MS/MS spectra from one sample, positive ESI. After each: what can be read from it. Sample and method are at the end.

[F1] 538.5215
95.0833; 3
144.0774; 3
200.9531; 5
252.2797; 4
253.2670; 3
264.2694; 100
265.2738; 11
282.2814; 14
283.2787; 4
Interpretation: Lipid: Cer 18:1;O2/16:0 (C34H67NO3, [M+H]+). Eluted at 398 s.
Assigned peaks: 264.2694 C18H34N+

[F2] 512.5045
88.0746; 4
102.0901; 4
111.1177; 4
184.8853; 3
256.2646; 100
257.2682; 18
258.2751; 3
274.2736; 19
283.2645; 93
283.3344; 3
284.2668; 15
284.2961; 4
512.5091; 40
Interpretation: Ion formula C32H66NO3+; adduct and structure open. (p = 0.99). Eluted at 403 s.
Assigned peaks: 111.1177 C8H15+; 256.2646 C16H34NO+; 274.2736 C16H36NO2+; 283.2645 C18H35O2+; 284.2961 C18H38NO+; 512.5091 C32H66NO3+ precursor

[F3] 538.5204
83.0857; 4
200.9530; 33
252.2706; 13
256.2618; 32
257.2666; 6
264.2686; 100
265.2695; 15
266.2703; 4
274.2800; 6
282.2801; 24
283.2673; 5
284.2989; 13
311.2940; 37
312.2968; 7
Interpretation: Cer 18:1;O2/16:0, C34H67NO3, [M+H]+; ceramide by its class-specific fragments. Eluted at 416 s.
Assigned peaks: 83.0857 C6H11+; 264.2686 C18H34N+; 282.2801 C18H36NO+; 311.2940 C20H39O2+

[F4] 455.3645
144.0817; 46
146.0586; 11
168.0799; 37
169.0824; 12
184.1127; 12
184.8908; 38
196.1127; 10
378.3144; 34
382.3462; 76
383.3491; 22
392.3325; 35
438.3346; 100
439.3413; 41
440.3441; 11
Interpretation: Likely formula C29H46N2O2 ([M+H]+, ion C29H47N2O2+). (p = 0.92). Eluted at 398 s.
Assigned peaks: 144.0817 C10H10N+; 168.0799 C12H10N+; 184.1127 C13H14N+; 196.1127 C14H14N+; 378.3144 C27H40N+; 382.3462 C27H44N+; 392.3325 C28H42N+; 438.3346 C29H44NO2+
Chance of each structure for C29H46N2O2 [M+H]+: 0.20 CCCCCCCCCCCCCCCCCC1NC(C(=O)O)Cc2c1[nH]c1ccccc21 (in silico); 0.80 not listed

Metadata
MS platform: maXis
Run details: extract: methanol; method: polar C18 reverse phase, positive ESI, maXis Q-ToF; medium: fecal culture medium with bile salts; time: 72 h anaerobic incubation; strain: Lachnospiraceae sp. ICM7; run type: medium control
Study: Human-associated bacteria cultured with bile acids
